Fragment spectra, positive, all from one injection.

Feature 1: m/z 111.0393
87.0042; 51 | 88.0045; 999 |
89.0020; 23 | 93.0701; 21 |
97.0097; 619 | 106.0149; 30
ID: Unknown. Retention 696 s.

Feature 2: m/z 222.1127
91.0544; 444 = C7H7+ | 107.0493; 70 = C7H7O+ |
118.0415; 118 = C8H6O+• | 119.0493; 658 = C8H7O+ |
124.0759; 15 | 135.0442; 381 = C8H7O2+ (loss of C4H9NO) |
163.0394; 168 = C9H7O3+ (loss of C3H9N) | 178.1229; 509 = C11H16NO+ (loss of CO2) |
204.1385; 19 | 222.1128; 999 = precursor
ID: Composition C12H16NO3+; not identified further. Retention 703 s.

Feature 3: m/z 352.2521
70.0655; 68 = C4H8N+ | 81.0701; 204 = C6H9+ |
83.0859; 68 = C6H11+ | 95.0857; 219 = C7H11+ |
105.9959; 166 = C2H4NO2S+ | 109.1015; 148 = C8H13+ |
124.0065; 724 = C2H6NO3S+ | 252.2686; 135 = C17H34N+ (loss of H4O4S) |
334.2414; 999 = C17H36NO3S+ (loss of H2O) | 352.2529; 264 = precursor
ID: Ion C17H38NO4S+, likely [M+H]+ of C17H37NO4S; structure open. Retention 704 s.
Possible structures for C17H37NO4S [M+H]+ (probability): Capnine, CC(C)CCCCCCCCCCCC(O)C(N)CS(=O)(=O)O (30%); CCCCCCCCCCCCCCC(O)C(N)CS(=O)(=O)O (in silico) (8%); something else (62%)

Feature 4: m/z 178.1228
91.0544; 408 = C7H7+ (loss of C4H9NO) | 119.0494; 740 = C8H7O+ (loss of C3H9N) |
150.0553; 65 | 178.1229; 999 = precursor
ID: Composition C11H16NO+; not identified further. Retention 704 s.
Possible structures for C11H16NO [M]+ (probability): [(E)-2-(4-hydroxyphenyl)ethenyl]-trimethylazanium, C[N+](C)(C)C=Cc1ccc(O)cc1 (12%); trimethyl(phenacyl)azanium, C[N+](C)(C)CC(=O)c1ccccc1 (10%); trimethyl-(4-methylbenzoyl)azanium, Cc1ccc(C(=O)[N+](C)(C)C)cc1 (6%); (2-formylphenyl)methyl-trimethylazanium, C[N+](C)(C)Cc1ccccc1C=O (5%); something else (67%)

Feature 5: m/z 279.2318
81.0702; 967 = C6H9+ | 85.1014; 451 = C6H13+ |
93.0702; 300 = C7H9+ | 95.0857; 843 = C7H11+ |
109.1014; 511 = C8H13+ | 113.0963; 386 = C7H13O+ |
121.1013; 265 = C9H13+ | 133.1013; 395 = C10H13+ |
219.0574; 292 | 279.2319; 999 = precursor
ID: Composition C18H31O2+; not identified further. Retention 705 s.

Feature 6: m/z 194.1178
107.0493; 151 = C7H7O+ (loss of C4H9NO) | 135.0442; 983 = C8H7O2+ (loss of C3H9N) |
194.1178; 999 = precursor
ID: Composition C11H16NO2+; not identified further. Retention 705 s.

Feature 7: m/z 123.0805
70.0130; 76 | 79.0182; 574 = C5H3O+ (loss of C3H8) |
81.0701; 96 = C6H9+ (loss of C2H2O) | 88.0233; 315 |
95.0493; 18 | 95.0857; 57 = C7H11+ (loss of CO) |
97.0286; 15 | 100.0245; 70 |
118.0351; 31 | 123.0806; 999 = precursor
ID: Ion C8H11O+, likely [M+H]+ of C8H10O; structure open. Retention 707 s.
Possible structures for C8H10O [M+H]+ (probability): 4-Ethylphenol, CCc1ccc(O)cc1 (13%); 1-Phenylethanol, CC(O)c1ccccc1 (5%); 2-Methylbenzyl alcohol, Cc1ccccc1CO (4%); 2,6-Xylenol, Cc1cccc(C)c1O (3%); something else (75%)

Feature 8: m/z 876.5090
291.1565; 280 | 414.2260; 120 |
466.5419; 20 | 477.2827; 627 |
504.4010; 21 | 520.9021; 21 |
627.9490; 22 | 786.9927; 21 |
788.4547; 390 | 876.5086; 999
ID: Unassigned. Retention 708 s.

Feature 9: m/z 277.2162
79.0545; 543 = C6H7+ | 81.0702; 368 = C6H9+ |
91.0543; 236 = C7H7+ | 93.0700; 999 = C7H9+ |
95.0857; 316 = C7H11+ | 107.0856; 570 = C8H11+ |
121.1013; 608 = C9H13+ | 135.1170; 585 = C10H15+ |
149.1327; 263 = C11H17+ | 277.2161; 875 = precursor
ID: Composition C18H29O2+; not identified further. Retention 710 s.

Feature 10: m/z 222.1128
91.0544; 392 = C7H7+ | 107.0491; 63 = C7H7O+ |
118.0414; 134 = C8H6O+• | 119.0493; 758 = C8H7O+ |
135.0442; 363 = C8H7O2+ (loss of C4H9NO) | 162.1277; 21 |
163.0391; 183 = C9H7O3+ (loss of C3H9N) | 178.0669; 21 |
178.1229; 529 = C11H16NO+ (loss of CO2) | 222.1129; 999 = precursor
ID: Composition C12H16NO3+; not identified further. Retention 712 s.

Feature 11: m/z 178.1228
91.0543; 381 = C7H7+ (loss of C4H9NO) | 119.0493; 756 = C8H7O+ (loss of C3H9N) |
150.0551; 65 | 178.1228; 999 = precursor
ID: Composition C11H16NO+; not identified further. Retention 713 s.
Possible structures for C11H16NO [M]+ (probability): [(E)-2-(4-hydroxyphenyl)ethenyl]-trimethylazanium, C[N+](C)(C)C=Cc1ccc(O)cc1 (12%); trimethyl(phenacyl)azanium, C[N+](C)(C)CC(=O)c1ccccc1 (10%); trimethyl-(4-methylbenzoyl)azanium, Cc1ccc(C(=O)[N+](C)(C)C)cc1 (6%); (2-formylphenyl)methyl-trimethylazanium, C[N+](C)(C)Cc1ccccc1C=O (5%); something else (67%)

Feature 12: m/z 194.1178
107.0493; 108 = C7H7O+ (loss of C4H9NO) | 135.0442; 927 = C8H7O2+ (loss of C3H9N) |
194.1178; 999 = precursor
ID: Composition C11H16NO2+; not identified further. Retention 714 s.

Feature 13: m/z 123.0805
70.0129; 80 | 79.0181; 534 = C5H3O+ (loss of C3H8) |
79.0545; 16 | 81.0701; 90 = C6H9+ (loss of C2H2O) |
88.0233; 285 | 95.0492; 15 |
95.0857; 54 = C7H11+ (loss of CO) | 100.0245; 59 |
118.0351; 26 | 123.0806; 999 = precursor
ID: Ion C8H11O+, likely [M+H]+ of C8H10O; structure open. Retention 717 s.
Possible structures for C8H10O [M+H]+ (probability): 4-Ethylphenol, CCc1ccc(O)cc1 (13%); 1-Phenylethanol, CC(O)c1ccccc1 (5%); 2-Methylbenzyl alcohol, Cc1ccccc1CO (4%); 2,6-Xylenol, Cc1cccc(C)c1O (3%); something else (75%)

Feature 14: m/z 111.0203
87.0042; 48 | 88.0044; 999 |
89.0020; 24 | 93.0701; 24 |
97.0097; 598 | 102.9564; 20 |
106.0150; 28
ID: Not annotated. Retention 720 s.

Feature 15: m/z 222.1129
91.0544; 401 = C7H7+ | 107.0493; 72 = C7H7O+ |
118.0414; 122 = C8H6O+• | 119.0493; 658 = C8H7O+ |
135.0442; 339 = C8H7O2+ (loss of C4H9NO) | 162.1273; 19 |
163.0391; 153 = C9H7O3+ (loss of C3H9N) | 178.1229; 505 = C11H16NO+ (loss of CO2) |
204.1388; 37 | 222.1129; 999 = precursor
ID: Composition C12H16NO3+; not identified further. Retention 722 s.

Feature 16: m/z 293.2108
81.0700; 376 = C6H9+ | 95.0494; 296 = C6H7O+ |
95.0857; 394 = C7H11+ | 107.0857; 296 = C8H11+ |
109.1013; 282 = C8H13+ | 123.0806; 280 = C8H11O+ |
125.0963; 252 = C8H13O+ | 151.1122; 247 = C10H15O+ |
275.2007; 430 = C18H27O2+ (loss of H2O) | 293.2109; 999 = precursor
ID: Composition C18H29O3+; not identified further. Retention 722 s.

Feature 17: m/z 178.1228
91.0544; 408 = C7H7+ (loss of C4H9NO) | 119.0493; 752 = C8H7O+ (loss of C3H9N) |
150.0553; 54 | 178.1229; 999 = precursor
ID: Composition C11H16NO+; not identified further. Retention 723 s.
Possible structures for C11H16NO [M]+ (probability): [(E)-2-(4-hydroxyphenyl)ethenyl]-trimethylazanium, C[N+](C)(C)C=Cc1ccc(O)cc1 (12%); trimethyl(phenacyl)azanium, C[N+](C)(C)CC(=O)c1ccccc1 (10%); trimethyl-(4-methylbenzoyl)azanium, Cc1ccc(C(=O)[N+](C)(C)C)cc1 (6%); (2-formylphenyl)methyl-trimethylazanium, C[N+](C)(C)Cc1ccccc1C=O (5%); something else (67%)

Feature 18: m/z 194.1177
107.0493; 118 = C7H7O+ (loss of C4H9NO) | 135.0442; 981 = C8H7O2+ (loss of C3H9N) |
194.1178; 999 = precursor
ID: Composition C11H16NO2+; not identified further. Retention 725 s.

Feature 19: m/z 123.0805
70.0130; 55 | 79.0182; 359 = C5H3O+ (loss of C3H8) |
81.0702; 93 = C6H9+ (loss of C2H2O) | 88.0234; 208 |
95.0493; 19 = C6H7O+ (loss of C2H4) | 95.0857; 60 = C7H11+ (loss of CO) |
100.0245; 37 | 105.0701; 15 = C8H9+ (loss of H2O) |
118.0351; 16 | 123.0807; 999 = precursor
ID: Ion C8H11O+, likely [M+H]+ of C8H10O; structure open. Retention 727 s.
Possible structures for C8H10O [M+H]+ (probability): 4-Ethylphenol, CCc1ccc(O)cc1 (13%); 1-Phenylethanol, CC(O)c1ccccc1 (5%); 2-Methylbenzyl alcohol, Cc1ccccc1CO (4%); 2,6-Xylenol, Cc1cccc(C)c1O (3%); something else (75%)

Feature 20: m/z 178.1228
91.0544; 408 = C7H7+ (loss of C4H9NO) | 119.0493; 784 = C8H7O+ (loss of C3H9N) |
150.0552; 55 | 178.1229; 999 = precursor
ID: Composition C11H16NO+; not identified further. Retention 732 s.
Possible structures for C11H16NO [M]+ (probability): [(E)-2-(4-hydroxyphenyl)ethenyl]-trimethylazanium, C[N+](C)(C)C=Cc1ccc(O)cc1 (12%); trimethyl(phenacyl)azanium, C[N+](C)(C)CC(=O)c1ccccc1 (10%); trimethyl-(4-methylbenzoyl)azanium, Cc1ccc(C(=O)[N+](C)(C)C)cc1 (6%); (2-formylphenyl)methyl-trimethylazanium, C[N+](C)(C)Cc1ccccc1C=O (5%); something else (67%)

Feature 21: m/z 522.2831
79.0546; 58 = C6H7+ | 81.0702; 238 = C6H9+ |
83.0859; 69 = C6H11+ | 88.0395; 95 = C3H6NO2+ |
93.0702; 70 = C7H9+ | 95.0857; 202 = C7H11+ |
98.9843; 50 = H4O4P+ | 105.0702; 57 = C8H9+ |
109.1013; 93 = C8H13+ | 337.2740; 999 = C21H37O3+
ID: Composition C24H45NO9P+; not identified further. Retention 733 s.

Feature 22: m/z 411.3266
81.0702; 122 = C6H9+ | 83.0858; 191 = C6H11+ |
95.0857; 122 = C7H11+ | 107.0856; 64 = C8H11+ |
109.1014; 438 = C8H13+ | 123.1170; 72 = C9H15+ |
227.1432; 60 = C16H19O+ | 287.2009; 80 = C19H27O2+ |
315.2322; 66 = C21H31O2+ (loss of C7H12) | 411.3252; 999 = precursor
ID: Ion C28H43O2+, likely [M+H]+ of C28H42O2; structure open. Retention 736 s.
Possible structures for C28H42O2 [M+H]+ (probability): C=C(C=CC(C)C1CCC2C3C(=O)C=C4CC(O)CCC4(C)C3CCC12C)C(C)C (in silico) (12%); cyathisterone, CC(C)C(C)C=CC(C)C1CCC2C3=CC(=O)C4CC(=O)CCC4(C)C3CCC21C (7%); something else (81%)

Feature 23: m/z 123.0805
70.0130; 35 | 79.0182; 237 = C5H3O+ (loss of C3H8) |
79.0545; 16 = C6H7+ (loss of C2H4O) | 81.0701; 88 = C6H9+ (loss of C2H2O) |
88.0233; 149 | 93.0699; 11 = C7H9+ (loss of CH2O) |
95.0493; 17 = C6H7O+ (loss of C2H4) | 95.0857; 54 = C7H11+ (loss of CO) |
100.0245; 28 | 123.0806; 999 = precursor
ID: Ion C8H11O+, likely [M+H]+ of C8H10O; structure open. Retention 736 s.
Possible structures for C8H10O [M+H]+ (probability): 4-Ethylphenol, CCc1ccc(O)cc1 (13%); 1-Phenylethanol, CC(O)c1ccccc1 (5%); 2-Methylbenzyl alcohol, Cc1ccccc1CO (4%); 2,6-Xylenol, Cc1cccc(C)c1O (3%); something else (75%)

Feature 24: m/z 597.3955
81.0702; 262 = C6H9+ | 93.0700; 163 = C7H9+ |
95.0857; 246 = C7H11+ | 107.0857; 208 = C8H11+ |
109.1014; 222 = C8H13+ | 119.0856; 177 = C9H11+ |
121.1016; 187 = C9H13+ | 123.1169; 265 = C9H15+ |
203.1800; 177 = C15H23+ | 597.3942; 999 = precursor
ID: Composition C40H53O4+; not identified further. Likely class: Prenol lipids. Retention 737 s.

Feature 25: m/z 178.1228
91.0544; 416 = C7H7+ (loss of C4H9NO) | 119.0493; 803 = C8H7O+ (loss of C3H9N) |
150.0553; 59 | 178.1228; 999 = precursor
ID: Composition C11H16NO+; not identified further. Retention 742 s.
Possible structures for C11H16NO [M]+ (probability): [(E)-2-(4-hydroxyphenyl)ethenyl]-trimethylazanium, C[N+](C)(C)C=Cc1ccc(O)cc1 (12%); trimethyl(phenacyl)azanium, C[N+](C)(C)CC(=O)c1ccccc1 (10%); trimethyl-(4-methylbenzoyl)azanium, Cc1ccc(C(=O)[N+](C)(C)C)cc1 (6%); (2-formylphenyl)methyl-trimethylazanium, C[N+](C)(C)Cc1ccccc1C=O (5%); something else (67%)

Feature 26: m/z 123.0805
70.0129; 27 | 79.0182; 208 = C5H3O+ (loss of C3H8) |
79.0545; 15 = C6H7+ (loss of C2H4O) | 81.0701; 98 = C6H9+ (loss of C2H2O) |
88.0233; 119 | 95.0494; 18 = C6H7O+ (loss of C2H4) |
95.0857; 57 = C7H11+ (loss of CO) | 100.0245; 18 |
108.0573; 13 | 123.0806; 999 = precursor
ID: Ion C8H11O+, likely [M+H]+ of C8H10O; structure open. Retention 745 s.
Possible structures for C8H10O [M+H]+ (probability): 4-Ethylphenol, CCc1ccc(O)cc1 (13%); 1-Phenylethanol, CC(O)c1ccccc1 (5%); 2-Methylbenzyl alcohol, Cc1ccccc1CO (4%); 2,6-Xylenol, Cc1cccc(C)c1O (3%); something else (75%)

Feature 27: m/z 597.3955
81.0703; 281 = C6H9+ | 95.0857; 277 = C7H11+ |
107.0856; 211 = C8H11+ | 109.1015; 235 = C8H13+ |
119.0859; 171 = C9H11+ | 123.1169; 288 = C9H15+ |
135.1172; 156 = C10H15+ | 203.1804; 162 = C15H23+ |
259.0962; 183 = C15H15O4+ | 597.3952; 999 = precursor
ID: Composition C40H53O4+; not identified further. Retention 747 s.

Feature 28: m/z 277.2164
79.0546; 585 = C6H7+ | 81.0702; 547 = C6H9+ |
91.0544; 284 = C7H7+ | 93.0701; 859 = C7H9+ |
95.0857; 383 = C7H11+ | 107.0857; 598 = C8H11+ |
121.1014; 556 = C9H13+ | 135.1170; 653 = C10H15+ |
179.1433; 299 = C12H19O+ (loss of C6H10O) | 277.2163; 999 = precursor
ID: Composition C18H29O2+; not identified further. Retention 748 s.

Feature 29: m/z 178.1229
91.0544; 453 = C7H7+ (loss of C4H9NO) | 119.0494; 811 = C8H7O+ (loss of C3H9N) |
150.0553; 59 | 178.1230; 999 = precursor
ID: Composition C11H16NO+; not identified further. Retention 752 s.
Possible structures for C11H16NO [M]+ (probability): [(E)-2-(4-hydroxyphenyl)ethenyl]-trimethylazanium, C[N+](C)(C)C=Cc1ccc(O)cc1 (12%); trimethyl(phenacyl)azanium, C[N+](C)(C)CC(=O)c1ccccc1 (10%); trimethyl-(4-methylbenzoyl)azanium, Cc1ccc(C(=O)[N+](C)(C)C)cc1 (6%); (2-formylphenyl)methyl-trimethylazanium, C[N+](C)(C)Cc1ccccc1C=O (5%); something else (67%)

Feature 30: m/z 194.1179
107.0494; 121 = C7H7O+ (loss of C4H9NO) | 135.0443; 999 = C8H7O2+ (loss of C3H9N) |
194.1180; 976 = precursor
ID: Composition C11H16NO2+; not identified further. Retention 752 s.

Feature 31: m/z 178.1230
91.0544; 394 = C7H7+ (loss of C4H9NO) | 119.0494; 779 = C8H7O+ (loss of C3H9N) |
150.0553; 65 | 178.1229; 999 = precursor
ID: Composition C11H16NO+; not identified further. Retention 761 s.
Possible structures for C11H16NO [M]+ (probability): [(E)-2-(4-hydroxyphenyl)ethenyl]-trimethylazanium, C[N+](C)(C)C=Cc1ccc(O)cc1 (12%); trimethyl(phenacyl)azanium, C[N+](C)(C)CC(=O)c1ccccc1 (10%); trimethyl-(4-methylbenzoyl)azanium, Cc1ccc(C(=O)[N+](C)(C)C)cc1 (6%); (2-formylphenyl)methyl-trimethylazanium, C[N+](C)(C)Cc1ccccc1C=O (5%); something else (67%)

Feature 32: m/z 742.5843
79.0546; 59 = C6H7+ | 81.0702; 71 = C6H9+ |
93.0701; 66 = C7H9+ | 94.0653; 104 = C6H8N+ |
95.0857; 58 = C7H11+ | 250.2534; 70 = C17H32N+ |
262.2532; 999 = C18H32N+ | 280.2635; 68 = C18H34NO+ |
544.5097; 227 = C36H66NO2+ | 562.5206; 113 = C36H68NO3+
ID: Ion C42H80NO9+, likely [M+H]+ of C42H79NO9; structure open. Likely class: Sphingolipids. Retention 767 s.

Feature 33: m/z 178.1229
91.0544; 410 = C7H7+ (loss of C4H9NO) | 119.0494; 761 = C8H7O+ (loss of C3H9N) |
150.0555; 58 | 178.1230; 999 = precursor
ID: Composition C11H16NO+; not identified further. Retention 770 s.
Possible structures for C11H16NO [M]+ (probability): [(E)-2-(4-hydroxyphenyl)ethenyl]-trimethylazanium, C[N+](C)(C)C=Cc1ccc(O)cc1 (12%); trimethyl(phenacyl)azanium, C[N+](C)(C)CC(=O)c1ccccc1 (10%); trimethyl-(4-methylbenzoyl)azanium, Cc1ccc(C(=O)[N+](C)(C)C)cc1 (6%); (2-formylphenyl)methyl-trimethylazanium, C[N+](C)(C)Cc1ccccc1C=O (5%); something else (67%)

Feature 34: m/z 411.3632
81.0702; 204 = C6H9+ | 83.0859; 999 = C6H11+ |
95.0857; 157 = C7H11+ | 97.0650; 509 = C6H9O+ |
97.1014; 141 = C7H13+ | 107.0858; 81 = C8H11+ |
109.0650; 397 = C7H9O+ | 109.1014; 109 = C8H13+ |
121.1015; 93 = C9H13+ | 411.3653; 557 = precursor
ID: Ion C29H47O+, likely [M+H]+ of C29H46O; structure open. Retention 779 s.
Possible structures for C29H46O [M+H]+ (probability): Stigmasta-4,22-dien-3-one, CCC(C=CC(C)C1CCC2C3CCC4=CC(=O)CCC4(C)C3CCC12C)C(C)C (49%); C=C(C)C(C)(C)CCC(C)C1CCC2C3CCC4=CC(=O)CCC4(C)C3CCC12C (4%); CCC(=CCC(C)C)C(C)C1CCC2C3CCC4=CC(=O)CCC4(C)C3CCC12C (4%); something else (43%)

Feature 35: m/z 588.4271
81.0702; 188 = C6H9+ | 95.0493; 999 = C6H7O+ |
95.0857; 217 = C7H11+ | 99.0443; 220 = C5H7O2+ |
105.0702; 240 = C8H9+ | 107.0494; 450 = C7H7O+ |
127.0760; 217 = C7H11O2+ | 201.0911; 249 = C13H13O2+ |
259.1329; 337 = C16H19O3+ | 276.2684; 545 = C19H34N+
ID: Composition C35H58NO6+; not identified further. Retention 779 s.

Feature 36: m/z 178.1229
88.0218; 18 | 91.0544; 406 = C7H7+ (loss of C4H9NO) |
119.0494; 759 = C8H7O+ (loss of C3H9N) | 146.9615; 16 |
150.0553; 69 | 178.1230; 999 = precursor
ID: Composition C11H16NO+; not identified further. Retention 780 s.
Possible structures for C11H16NO [M]+ (probability): [(E)-2-(4-hydroxyphenyl)ethenyl]-trimethylazanium, C[N+](C)(C)C=Cc1ccc(O)cc1 (12%); trimethyl(phenacyl)azanium, C[N+](C)(C)CC(=O)c1ccccc1 (10%); trimethyl-(4-methylbenzoyl)azanium, Cc1ccc(C(=O)[N+](C)(C)C)cc1 (6%); (2-formylphenyl)methyl-trimethylazanium, C[N+](C)(C)Cc1ccccc1C=O (5%); something else (67%)

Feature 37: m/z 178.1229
91.0544; 389 = C7H7+ (loss of C4H9NO) | 119.0494; 773 = C8H7O+ (loss of C3H9N) |
128.9511; 19 | 150.0554; 65 |
178.1230; 999 = precursor
ID: Composition C11H16NO+; not identified further. Retention 792 s.
Possible structures for C11H16NO [M]+ (probability): [(E)-2-(4-hydroxyphenyl)ethenyl]-trimethylazanium, C[N+](C)(C)C=Cc1ccc(O)cc1 (12%); trimethyl(phenacyl)azanium, C[N+](C)(C)CC(=O)c1ccccc1 (10%); trimethyl-(4-methylbenzoyl)azanium, Cc1ccc(C(=O)[N+](C)(C)C)cc1 (6%); (2-formylphenyl)methyl-trimethylazanium, C[N+](C)(C)Cc1ccccc1C=O (5%); something else (67%)

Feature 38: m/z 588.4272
79.0546; 130 = C6H7+ | 81.0702; 129 = C6H9+ |
95.0493; 999 = C6H7O+ | 99.0443; 201 = C5H7O2+ |
105.0701; 132 = C8H9+ | 107.0493; 414 = C7H7O+ |
127.0756; 186 = C7H11O2+ | 201.0913; 287 = C13H13O2+ |
259.1332; 341 = C16H19O3+ | 276.2687; 514 = C19H34N+
ID: Composition C35H58NO6+; not identified further. Retention 793 s.

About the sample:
Source given for the study: Solanum lycopersicum
MS platform: Q Exactive
Extract: methanol-water (1:1)
Material: soil
Method: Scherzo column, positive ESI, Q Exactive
Dataset: Tomato Endophyte Positive Mode
